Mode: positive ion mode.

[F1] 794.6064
m/z 184.0726 (I 0.215) C5H15NO4P+
m/z 609.5671 (I 0.013)
m/z 652.5385 (I 0.017)
m/z 653.5381 (I 0.102)
m/z 736.5688 (I 0.013) C43H79NO6P+
m/z 760.5849 (I 0.028)
m/z 761.5934 (I 0.021)
m/z 794.6010 (I 1.000) C46H85NO7P+ (precursor)
Annotation: [M+H]+ of PC O-38:5, C46H84NO7P (rule-based lipid annotation). Sum composition; the individual chains are not resolved. RT 6.9 min.

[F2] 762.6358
m/z 125.0001 (I 0.066) C2H6O4P+
m/z 184.0733 (I 1.000) C5H15NO4P+
m/z 185.0762 (I 0.559)
m/z 186.0779 (I 0.299)
m/z 760.1440 (I 0.124)
Annotation: Level 3: PC O-35:0 | C43H88NO7P | [M+H]+. RT 6.9 min.

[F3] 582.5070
m/z 311.2586 (I 1.000) C19H35O3+
m/z 547.4707 (I 0.824) C35H63O4+
m/z 565.4785 (I 0.088) C35H65O5+
m/z 582.5059 (I 0.283) C35H68NO5+ (precursor)
Annotation: diacylglycerol; DG 16:1_16:1; C35H64O5; [M+NH4]+. RT 7.1 min.

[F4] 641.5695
m/z 284.2621 (I 0.041)
m/z 339.2861 (I 0.091)
m/z 341.3065 (I 0.068) C21H41O3+
m/z 605.5465 (I 1.000) C39H73O4+
m/z 623.5554 (I 0.133)
Annotation: Composition C39H77O6+; not identified further. This ion alone may not settle the call. RT 7.1 min.

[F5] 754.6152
m/z 262.2529 (I 0.305) C18H32N+
m/z 556.5443 (I 0.130) C38H70NO+
m/z 574.5530 (I 0.480) C38H72NO2+
m/z 592.5630 (I 0.074)
m/z 603.5283 (I 0.062)
m/z 736.6055 (I 1.000) C44H82NO7+
m/z 754.6090 (I 0.586)
Annotation: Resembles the [M+H]+ spectrum of HexCer 42:2;O2 (m/z 810.6817); the precursor differs by -C4H8. Ion C44H84NO8+, neutral C44H83NO8. Probably C4H8 fewer (shorter chain); the site is not known. The scaffold is a hypothesis. RT 7.1 min.

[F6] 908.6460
m/z 264.2679 (I 0.066) C18H34N+
m/z 630.6140 (I 0.231)
m/z 648.6252 (I 0.243)
m/z 810.6791 (I 1.000) C48H92NO8+
m/z 828.6899 (I 0.269) C48H94NO9+
m/z 908.6406 (I 0.179) C48H94NO12S+ (precursor)
Annotation: Composition C48H94NO12S+; not identified further. Likely class: Sphingolipids. RT 7.2 min.

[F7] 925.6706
m/z 630.6162 (I 0.157) C42H80NO2+
m/z 648.6249 (I 0.176)
m/z 731.6060 (I 0.053)
m/z 810.6759 (I 1.000) C47H90N2O8+•
m/z 828.6879 (I 0.364) C48H94NO9+
m/z 890.6306 (I 0.044)
m/z 908.6475 (I 0.321) C48H94NO12S+
Annotation: C48H97N2O12S+; most likely C48H93NO12S as [M+NH4]+. No structure assigned. RT 7.2 min.

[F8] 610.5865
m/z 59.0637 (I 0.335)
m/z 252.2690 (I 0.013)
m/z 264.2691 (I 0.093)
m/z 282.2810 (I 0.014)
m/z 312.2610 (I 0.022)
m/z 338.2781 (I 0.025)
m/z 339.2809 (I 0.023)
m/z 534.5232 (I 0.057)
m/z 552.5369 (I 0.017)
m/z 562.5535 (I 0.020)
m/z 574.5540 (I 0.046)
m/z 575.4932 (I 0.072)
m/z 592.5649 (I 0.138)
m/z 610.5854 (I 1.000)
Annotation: No confident match or formula. RT 7.2 min.

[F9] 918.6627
m/z 264.2674 (I 0.088) C18H34N+
m/z 640.6412 (I 0.096)
m/z 658.6481 (I 0.236) C44H84NO2+
m/z 724.5224 (I 0.070)
m/z 733.6213 (I 0.063)
m/z 820.6986 (I 1.000) C50H94NO7+
m/z 838.7039 (I 0.215)
m/z 858.5485 (I 0.097)
m/z 918.6617 (I 0.363) C50H96NO11S+ (precursor)
Annotation: C50H96NO11S+; most likely C50H95NO11S as [M+H]+. No structure assigned. RT 7.2 min.

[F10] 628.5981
m/z 252.2683 (I 0.026) C17H34N+
m/z 262.2527 (I 0.131) C18H32N+
m/z 264.2688 (I 0.227) C18H34N+
m/z 280.2647 (I 0.026) C18H34NO+
m/z 282.2796 (I 0.050) C18H36NO+
m/z 311.2709 (I 0.009)
m/z 339.2954 (I 0.012)
m/z 575.5022 (I 0.012)
m/z 598.6010 (I 0.013)
m/z 610.5909 (I 0.095) C42H76NO+
m/z 628.6002 (I 1.000) C42H78NO2+ (precursor)
Annotation: Composition C42H78NO2+; not identified further. Likely class: Sphingolipids. RT 7.6 min.

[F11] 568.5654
m/z 266.2831 (I 0.069) C18H36N+
m/z 284.2960 (I 0.249) C18H38NO+
m/z 302.3070 (I 0.046) C18H40NO2+
m/z 532.5497 (I 0.074) C36H70NO+
m/z 550.5547 (I 0.988) C36H72NO2+
m/z 568.5631 (I 1.000) C36H74NO3+ (precursor)
Annotation: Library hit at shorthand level: Cer 36:0;O2 | C36H73NO3 | [M+H]+. Sum composition; the individual chains are not resolved. Belongs to ceramide. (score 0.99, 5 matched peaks). RT 7.7 min.

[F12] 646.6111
m/z 252.2693 (I 0.073) C17H34N+
m/z 264.2686 (I 0.325) C18H34N+
m/z 282.2790 (I 0.047) C18H36NO+
m/z 616.5986 (I 0.069) C41H78NO2+
m/z 616.6233 (I 0.016)
m/z 628.6006 (I 0.298) C42H78NO2+
m/z 646.6108 (I 1.000) C42H80NO3+ (precursor)
Annotation: [M+H]+ of Cer 18:1;O2/24:2, C42H79NO3 (rule-based lipid annotation). Double-bond positions are not determined. RT 7.8 min.

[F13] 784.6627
m/z 252.2691 (I 0.052) C17H34N+
m/z 264.2687 (I 0.255) C18H34N+
m/z 282.2802 (I 0.074) C18H36NO+
m/z 574.5916 (I 0.061) C39H76NO+
m/z 586.5908 (I 0.311) C40H76NO+
m/z 588.6066 (I 0.066) C40H78NO+
m/z 604.5996 (I 0.793) C40H78NO2+
m/z 622.6116 (I 0.132) C40H80NO3+
m/z 766.6499 (I 1.000) C46H88NO7+
m/z 784.6603 (I 0.225) C46H90NO8+ (precursor)
Annotation: C46H90NO8+; most likely C46H89NO8 as [M+H]+. No structure assigned. RT 7.9 min.

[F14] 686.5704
m/z 293.2268 (I 0.061) C22H29+
m/z 311.2363 (I 0.107) C22H31O+
m/z 341.3042 (I 1.000) C21H41O3+
m/z 385.2743 (I 0.154) C25H37O3+
m/z 651.5344 (I 0.131) C43H71O4+
m/z 669.5365 (I 0.224)
m/z 686.5641 (I 0.954) C43H76NO5+ (precursor)
Annotation: Precursor ion composition C43H76NO5+; no structure assigned. RT 8.1 min.

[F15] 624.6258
m/z 266.2839 (I 0.057) C18H36N+
m/z 284.2938 (I 0.116) C18H38NO+
m/z 340.3566 (I 0.081) C22H46NO+
m/z 588.6041 (I 0.050) C40H78NO+
m/z 606.6153 (I 0.939) C40H80NO2+
m/z 624.6265 (I 1.000) C40H82NO3+ (precursor)
Annotation: Composition C40H82NO3+; not identified further. Likely class: Sphingolipids. RT 8.1 min.

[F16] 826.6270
m/z 184.0725 (I 0.059) C5H15NO4P+
m/z 264.2688 (I 0.068) C18H34N+
m/z 265.2710 (I 0.048)
m/z 628.6218 (I 0.088) C39H82NO4+
m/z 645.6339 (I 0.058)
m/z 646.6318 (I 0.266) C46H80N+
m/z 664.6490 (I 0.059)
m/z 685.6089 (I 1.000)
m/z 808.6866 (I 0.715)
Annotation: Composition C47H89NO8P+; not identified further. RT 8.2 min.

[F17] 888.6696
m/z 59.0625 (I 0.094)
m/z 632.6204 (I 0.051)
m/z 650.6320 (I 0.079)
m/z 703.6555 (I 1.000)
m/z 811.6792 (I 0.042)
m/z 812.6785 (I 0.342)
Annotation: Level 3: PS 43:1 | C49H94NO10P | [M+H]+. Sum composition; the individual chains are not resolved. RT 8.3 min.

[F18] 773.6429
m/z 184.0742 (I 0.136) C5H15NO4P+
m/z 185.0775 (I 0.023)
m/z 264.2699 (I 0.034) C18H34N+
m/z 392.3846 (I 0.030)
m/z 614.6234 (I 0.155) C42H80NO+
m/z 632.6311 (I 0.440) C42H82NO2+
m/z 755.6392 (I 0.055) C44H88N2O5P+
m/z 773.6315 (I 1.000)
Annotation: Composition C44H90N2O6P+; not identified further. Likely class: Organic phosphoric acids and derivatives. RT 8.4 min.

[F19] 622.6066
m/z 264.2688 (I 0.391) C18H34N+
m/z 266.2840 (I 0.059) C18H36N+
m/z 282.2792 (I 0.057) C18H36NO+
m/z 337.2748 (I 0.051) C21H37O3+
m/z 339.2895 (I 1.000) C21H39O3+
m/z 586.5862 (I 0.083)
m/z 604.5997 (I 0.862) C40H78NO2+
m/z 605.5451 (I 0.054)
m/z 622.6047 (I 0.258)
Annotation: C40H80NO3+; most likely C40H79NO3 as [M+H]+. No structure assigned. Likely class: Sphingolipids. RT 8.6 min.

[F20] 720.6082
m/z 184.0728 (I 0.036)
m/z 383.3128 (I 0.074) C23H43O4+
m/z 409.3255 (I 0.097)
m/z 411.3479 (I 0.038) C25H47O4+
m/z 421.3302 (I 0.197) C26H45O4+
m/z 423.3454 (I 0.183) C26H47O4+
m/z 449.3565 (I 0.025)
m/z 547.4688 (I 0.063) C35H63O4+
m/z 549.4778 (I 0.051) C34H63NO4+•
m/z 577.5164 (I 0.110) C37H69O4+
m/z 579.5333 (I 0.034) C37H71O4+
m/z 601.5129 (I 0.305)
m/z 605.5465 (I 0.372) C39H73O4+
m/z 647.5572 (I 0.038) C41H75O5+
m/z 685.5948 (I 0.032)
m/z 703.5887 (I 0.064) C44H79O6+
m/z 703.6188 (I 0.032)
m/z 720.6076 (I 1.000) C44H82NO6+ (precursor)
Annotation: Lipid: TG 41:3 (C44H78O6, [M+NH4]+). Only the total of carbons and double bonds is known. RT 8.9 min.

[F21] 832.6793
m/z 184.0729 (I 0.170) C5H15NO4P+
m/z 185.0759 (I 0.014)
m/z 689.6431 (I 0.019) C45H85O4+
m/z 690.6423 (I 0.043) C44H84NO4+
m/z 691.6467 (I 0.301)
m/z 832.6761 (I 1.000) C47H95NO8P+ (precursor)
Annotation: Lipid: PC 39:0 (C47H94NO8P, [M+H]+). Only the total of carbons and double bonds is known. RT 8.9 min.

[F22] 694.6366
m/z 311.2575 (I 0.048) C19H35O3+
m/z 339.2886 (I 0.396) C21H39O3+
m/z 341.3046 (I 0.047) C21H41O3+
m/z 393.3362 (I 0.057) C25H45O3+
m/z 395.3498 (I 0.447) C25H47O3+
m/z 423.3826 (I 0.073) C27H51O3+
m/z 579.5306 (I 0.302) C37H71O4+
m/z 659.5927 (I 1.000) C43H79O4+
m/z 677.6046 (I 0.105) C43H81O5+
m/z 694.6292 (I 0.544) C43H84NO5+ (precursor)
Annotation: C43H84NO5+; most likely C43H80O5 as [M+NH4]+. No structure assigned. Likely class: Glycerolipids. RT 9.0 min.

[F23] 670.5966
m/z 313.2746 (I 0.130) C19H37O3+
m/z 341.3043 (I 0.154) C21H41O3+
m/z 383.3158 (I 0.061) C23H43O4+
m/z 397.3304 (I 0.853) C24H45O4+
m/z 551.5015 (I 0.498) C35H67O4+
m/z 565.5117 (I 0.075)
m/z 635.5774 (I 0.050)
m/z 670.5938 (I 1.000) C40H80NO6+ (precursor)
Annotation: Level 3: TG 37:0 | C40H76O6 | [M+NH4]+. Sum composition; the individual chains are not resolved. RT 9.1 min.

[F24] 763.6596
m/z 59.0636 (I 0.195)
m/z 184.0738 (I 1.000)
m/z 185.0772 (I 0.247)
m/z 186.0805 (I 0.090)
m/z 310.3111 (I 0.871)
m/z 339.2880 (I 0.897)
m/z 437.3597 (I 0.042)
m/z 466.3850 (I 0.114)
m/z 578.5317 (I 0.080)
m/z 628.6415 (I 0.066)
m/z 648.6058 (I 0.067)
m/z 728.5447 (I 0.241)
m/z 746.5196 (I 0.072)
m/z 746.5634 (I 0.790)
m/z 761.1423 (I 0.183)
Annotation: No confident match or formula. RT 9.1 min.

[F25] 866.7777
m/z 549.4854 (I 0.437) C35H65O4+
m/z 551.4980 (I 0.139)
m/z 575.5013 (I 0.705)
m/z 577.5166 (I 1.000) C37H69O4+
m/z 592.4985 (I 0.077)
m/z 593.5060 (I 0.131) C36H67NO5+•
m/z 807.5864 (I 0.062)
m/z 831.7372 (I 0.241)
m/z 849.7460 (I 0.237)
m/z 866.7708 (I 0.611)
Annotation: Formula only (level 4): ion C53H104NO7+; adduct uncertain. RT 9.5 min.

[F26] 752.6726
m/z 339.2896 (I 0.027) C21H39O3+
m/z 453.3929 (I 0.158) C28H53O4+
m/z 465.3882 (I 0.040)
m/z 479.4072 (I 0.330) C30H55O4+
m/z 481.4222 (I 0.172) C30H57O4+
m/z 493.4234 (I 0.115) C31H57O4+
m/z 507.4381 (I 0.115) C32H59O4+
m/z 509.4579 (I 0.046) C32H61O4+
m/z 521.4522 (I 0.045)
m/z 535.4691 (I 0.102) C34H63O4+
m/z 549.4842 (I 0.141) C35H65O4+
m/z 551.4994 (I 0.066) C35H67O4+
m/z 563.5013 (I 0.068) C36H67O4+
m/z 577.5161 (I 0.167) C37H69O4+
m/z 591.5359 (I 0.029) C38H71O4+
m/z 689.6337 (I 0.027)
m/z 717.6642 (I 0.090) C46H87NO4+•
m/z 752.6724 (I 1.000) C46H90NO6+ (precursor)
Annotation: Composition C46H90NO6+; not identified further. Likely class: Glycerolipids. RT 9.7 min.

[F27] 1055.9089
m/z 602.5842 (I 0.105) C40H76NO2+
m/z 620.5937 (I 0.091) C40H78NO3+
m/z 1020.8728 (I 1.000) C62H118NO9+
m/z 1038.8839 (I 0.478) C62H120NO10+
m/z 1055.9011 (I 0.178)
Annotation: C62H123N2O10+; most likely C62H119NO10 as [M+NH4]+. No structure assigned. RT 9.7 min.
Structure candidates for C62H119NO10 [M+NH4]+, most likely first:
CCCCCCCCCCCCCC=CC(O)C(COC1OC(CO)C(O)C(O)C1OC(=O)CCCCCCCCCCCCCCC)NC(=O)C(O)CCCCCCCCCCCCCCCCCCCC (0.22)
CCCCCCCCCCCCCC=CC(O)C(COC1OC(CO)C(O)C(O)C1O)NC(=O)CCCCCCCCCCCCCCCCCCCCCOC(=O)CCCCCCCCCCCCCCC (in silico) (0.15)
CCCCCCCCCC=CC(O)C(COC1OC(CO)C(O)C(O)C1O)NC(=O)CCCCCCCCCCCCCCCCCCCCCCCCCOC(=O)CCCCCCCCCCCCCCC (0.04)
other (0.59)

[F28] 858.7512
m/z 184.0732 (I 0.061) C9H12O4+•
m/z 339.2917 (I 0.012)
m/z 549.4838 (I 0.022) C35H65O4+
m/z 559.4684 (I 0.080) C36H63O4+
m/z 561.4846 (I 0.165) C36H65O4+
m/z 563.4983 (I 0.051)
m/z 571.4631 (I 0.018) C36H61NO4+•
m/z 573.4827 (I 0.118)
m/z 575.4999 (I 0.030) C37H67O4+
m/z 585.4861 (I 0.033) C38H65O4+
m/z 587.5003 (I 0.133) C38H67O4+
m/z 589.5172 (I 0.011) C38H69O4+
m/z 599.5036 (I 0.061) C39H67O4+
m/z 601.5153 (I 0.031) C39H69O4+
m/z 603.5317 (I 0.065) C39H71O4+
m/z 825.6875 (I 0.033)
m/z 841.7207 (I 0.061)
m/z 858.7437 (I 1.000)
Annotation: Formula only (level 4): ion C54H100NO6+; adduct uncertain. RT 10.2 min.

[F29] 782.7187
m/z 184.0741 (I 0.043)
m/z 264.2664 (I 0.039)
m/z 495.4421 (I 0.038) C31H59O4+
m/z 509.4538 (I 0.577) C32H61O4+
m/z 523.4683 (I 0.535) C33H63O4+
m/z 537.4845 (I 0.520) C34H65O4+
m/z 551.4988 (I 0.073)
m/z 565.5179 (I 0.033) C36H69O4+
m/z 602.5790 (I 0.052)
m/z 620.5930 (I 0.039) C40H78NO3+
m/z 782.7180 (I 1.000) C48H96NO6+ (precursor)
Annotation: Lipid: TG 45:0 (C48H92O6, [M+NH4]+). RT 10.2 min.

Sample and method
Species: Mus musculus
Study design: Male mice of three strains (BKS, BL6, BTBR) with wild-type or db/+ or ob/+ genotypes were fed a control diet or a 54% lard high-fat diet for about 32 weeks. Lipidomics of sciatic nerve was used to find lipid changes linked to diet-induced peripheral neuropathy.
Method: QTOF positive mode
Material: sciatic nerve
Strain: BL6 (C57BL/6J)
Time: 36 weeks of age
Genotype: db/+ heterozygote
Treatment: control diet
Dataset: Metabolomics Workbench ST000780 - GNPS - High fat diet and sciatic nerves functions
